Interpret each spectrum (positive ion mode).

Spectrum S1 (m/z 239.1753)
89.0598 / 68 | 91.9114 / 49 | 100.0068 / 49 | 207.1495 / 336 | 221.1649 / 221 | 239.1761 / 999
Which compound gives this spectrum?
Composition C13H23N2O2+; not identified further. Elutes at 3.1 min.
Assigned peaks: 207.1495 = C12H19N2O+; 221.1649 = C13H21N2O+; 239.1761 = C13H23N2O2+ (precursor)

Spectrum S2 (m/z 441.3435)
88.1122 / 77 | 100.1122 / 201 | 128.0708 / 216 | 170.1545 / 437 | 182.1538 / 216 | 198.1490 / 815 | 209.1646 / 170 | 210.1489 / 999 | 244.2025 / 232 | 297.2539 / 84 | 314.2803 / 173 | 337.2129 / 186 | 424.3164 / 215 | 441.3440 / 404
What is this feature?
C23H45N4O4+; most likely C23H44N4O4 as [M+H]+. No structure assigned. Elutes at 3.6 min.
Assigned peaks: 88.1122 = C5H14N+; 100.1122 = C6H14N+; 128.0708 = C6H10NO2+; 170.1545 = C10H20NO+; 182.1538 = C11H20NO+; 198.1490 = C11H20NO2+; 209.1646 = C12H21N2O+; 210.1489 = C12H20NO2+; 244.2025 = C12H26N3O2+; 297.2539 = C17H33N2O2+; 314.2803 = C17H36N3O2+; 424.3164 = C23H42N3O4+; 441.3440 = C23H45N4O4+ (precursor)

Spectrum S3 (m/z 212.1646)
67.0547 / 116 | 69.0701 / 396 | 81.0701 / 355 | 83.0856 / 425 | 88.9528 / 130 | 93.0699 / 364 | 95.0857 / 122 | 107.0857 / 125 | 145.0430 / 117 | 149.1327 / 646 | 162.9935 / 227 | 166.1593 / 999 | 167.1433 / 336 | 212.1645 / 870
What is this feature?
Composition C12H22NO2+; not identified further. Elutes at 3.9 min.
Assigned peaks: 67.0547 = C5H7+; 69.0701 = C5H9+; 81.0701 = C6H9+; 83.0856 = C6H11+; 93.0699 = C7H9+; 95.0857 = C7H11+; 107.0857 = C8H11+; 149.1327 = C11H17+; 166.1593 = C11H20N+; 167.1433 = C11H19O+; 212.1645 = C12H22NO2+ (precursor)

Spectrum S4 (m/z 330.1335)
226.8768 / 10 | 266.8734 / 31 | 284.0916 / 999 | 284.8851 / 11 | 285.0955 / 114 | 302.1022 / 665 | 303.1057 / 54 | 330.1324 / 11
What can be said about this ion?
C18H20NO5+; most likely C18H19NO5 as [M+H]+. No structure assigned. Elutes at 4.3 min.
Assigned peaks: 284.0916 = C16H14NO4+; 302.1022 = C16H16NO5+; 330.1324 = C18H20NO5+ (precursor)

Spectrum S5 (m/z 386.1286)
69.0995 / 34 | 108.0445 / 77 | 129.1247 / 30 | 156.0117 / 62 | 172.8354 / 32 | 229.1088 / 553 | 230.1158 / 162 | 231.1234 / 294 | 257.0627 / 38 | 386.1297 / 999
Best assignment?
C18H20N5O3S+; most likely C18H19N5O3S as [M+H]+. No structure assigned. Class: Benzene and substituted derivatives. Elutes at 5.2 min.
Assigned peaks: 108.0445 = C6H6NO+; 156.0117 = C6H6NO2S+; 229.1088 = C12H13N4O+; 230.1158 = C12H14N4O+•; 231.1234 = C12H15N4O+; 257.0627 = C15H13O2S+; 386.1297 = C18H20N5O3S+ (precursor)
Structure candidates for C18H19N5O3S [M+H]+, most likely first: Nc1ccc(S(=O)(=O)Nc2nc3ccccc3nc2N2CCOCC2)cc1 0.11; other 0.89

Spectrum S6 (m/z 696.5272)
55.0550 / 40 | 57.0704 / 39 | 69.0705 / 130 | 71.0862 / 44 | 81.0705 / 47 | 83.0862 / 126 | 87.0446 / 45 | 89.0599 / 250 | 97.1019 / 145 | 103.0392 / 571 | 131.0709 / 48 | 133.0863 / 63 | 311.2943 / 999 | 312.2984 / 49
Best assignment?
C36H74NO11+; most likely C36H70O11 as [M+NH4]+. No structure assigned. Elutes at 8.5 min.
Assigned peaks: 55.0550 = C4H7+; 69.0705 = C5H9+; 71.0862 = C5H11+; 81.0705 = C6H9+; 83.0862 = C6H11+; 87.0446 = C4H7O2+; 89.0599 = C4H9O2+; 97.1019 = C7H13+; 103.0392 = C4H7O3+; 131.0709 = C6H11O3+; 133.0863 = C6H13O3+; 311.2943 = C20H39O2+
Structure candidates for C36H70O11 [M+NH4]+, most likely first: CCCCCCCCCCCCCCCCCC(=O)OCCOCCOCCOCCOCCOCCOCCOCCC(=O)OC 0.12; CCCCCCCCCCCCCCCCCC(=O)OCCOCCOCCOCCOCCOCCOCCOCC(=O)OCC (in silico) 0.03; other 0.85

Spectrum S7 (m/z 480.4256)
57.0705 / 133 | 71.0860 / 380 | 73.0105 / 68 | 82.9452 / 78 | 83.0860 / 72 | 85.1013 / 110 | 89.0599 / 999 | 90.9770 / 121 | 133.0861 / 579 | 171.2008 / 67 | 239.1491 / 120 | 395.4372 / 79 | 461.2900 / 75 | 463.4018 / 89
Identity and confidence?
C26H58NO6+; most likely C26H54O6 as [M+NH4]+. No structure assigned. Elutes at 8.6 min.
Assigned peaks: 57.0705 = C4H9+; 71.0860 = C5H11+; 83.0860 = C6H11+; 85.1013 = C6H13+; 239.1491 = C10H23O6+; 463.4018 = C26H55O6+
Structure candidates for C26H54O6 [M+NH4]+, most likely first: 2-[2-[2-[2-(2-hexadecoxyethoxy)ethoxy]ethoxy]ethoxy]ethanol, CCCCCCCCCCCCCCCCOCCOCCOCCOCCOCCO 0.48; other 0.52

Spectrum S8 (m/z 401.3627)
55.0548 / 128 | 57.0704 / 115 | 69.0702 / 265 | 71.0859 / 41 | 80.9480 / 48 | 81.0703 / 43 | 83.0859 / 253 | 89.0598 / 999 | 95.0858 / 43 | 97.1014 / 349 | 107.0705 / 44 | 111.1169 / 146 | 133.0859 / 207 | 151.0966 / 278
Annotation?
C24H49O4+; most likely C24H48O4 as [M+H]+. No structure assigned. Class: Organooxygen compounds. Elutes at 8.7 min.
Assigned peaks: 55.0548 = C4H7+; 57.0704 = C4H9+; 69.0702 = C5H9+; 71.0859 = C5H11+; 81.0703 = C6H9+; 83.0859 = C6H11+; 95.0858 = C7H11+; 97.1014 = C7H13+; 107.0705 = C4H11O3+; 111.1169 = C8H15+; 151.0966 = C6H15O4+
Structure candidates for C24H48O4 [M+H]+, most likely first: 2-[2-[2-[(Z)-octadec-9-enoxy]ethoxy]ethoxy]ethanol, CCCCCCCCC=CCCCCCCCCOCCOCCOCCO 0.47; other 0.53

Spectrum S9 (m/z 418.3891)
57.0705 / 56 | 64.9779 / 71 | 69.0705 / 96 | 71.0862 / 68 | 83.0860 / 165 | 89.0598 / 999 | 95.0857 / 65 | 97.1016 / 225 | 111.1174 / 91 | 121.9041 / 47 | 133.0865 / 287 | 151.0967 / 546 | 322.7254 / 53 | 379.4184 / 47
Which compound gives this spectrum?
C24H52NO4+; most likely C24H48O4 as [M+NH4]+. No structure assigned. Elutes at 8.7 min.
Assigned peaks: 57.0705 = C4H9+; 69.0705 = C5H9+; 71.0862 = C5H11+; 83.0860 = C6H11+; 95.0857 = C7H11+; 97.1016 = C7H13+; 111.1174 = C8H15+; 151.0967 = C6H15O4+
Structure candidates for C24H48O4 [M+NH4]+, most likely first: 2-[2-[2-[(Z)-octadec-9-enoxy]ethoxy]ethoxy]ethanol, CCCCCCCCC=CCCCCCCCCOCCOCCOCCO 0.44; other 0.56

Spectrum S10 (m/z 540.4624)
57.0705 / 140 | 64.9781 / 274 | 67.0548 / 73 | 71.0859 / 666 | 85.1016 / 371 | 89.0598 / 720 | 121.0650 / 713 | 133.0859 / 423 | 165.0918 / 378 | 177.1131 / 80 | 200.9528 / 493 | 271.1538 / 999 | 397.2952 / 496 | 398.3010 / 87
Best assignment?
C32H62NO5+; most likely C32H58O5 as [M+NH4]+. No structure assigned. Elutes at 9.3 min.
Assigned peaks: 57.0705 = C4H9+; 67.0548 = C5H7+; 71.0859 = C5H11+; 85.1016 = C6H13+; 121.0650 = C8H9O+; 165.0918 = C10H13O2+; 271.1538 = C14H23O5+; 397.2952 = C23H41O5+

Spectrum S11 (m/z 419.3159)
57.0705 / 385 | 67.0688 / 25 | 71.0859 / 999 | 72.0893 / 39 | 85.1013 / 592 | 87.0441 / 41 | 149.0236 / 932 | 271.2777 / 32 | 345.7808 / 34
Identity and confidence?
Best formula C26H42O4 as [M+H]+; not identified further. Elutes at 9.4 min.
Assigned peaks: 57.0705 = C4H9+; 71.0859 = C5H11+; 85.1013 = C6H13+; 87.0441 = C4H7O2+; 149.0236 = C8H5O3+

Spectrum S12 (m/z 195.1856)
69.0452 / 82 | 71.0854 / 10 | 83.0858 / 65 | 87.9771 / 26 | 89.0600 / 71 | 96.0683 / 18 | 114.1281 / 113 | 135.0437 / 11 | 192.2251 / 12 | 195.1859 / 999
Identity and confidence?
Composition C12H23N2+; not identified further. Elutes at 11.5 min.
Assigned peaks: 69.0452 = C3H5N2+; 71.0854 = C5H11+; 83.0858 = C6H11+; 114.1281 = C7H16N+; 195.1859 = C12H23N2+ (precursor)

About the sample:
Instrument: Q Exactive
Preparation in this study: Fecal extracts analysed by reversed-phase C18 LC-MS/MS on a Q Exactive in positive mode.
Run type: standard
Title: ONR Primary - Rat - fecal
Accession: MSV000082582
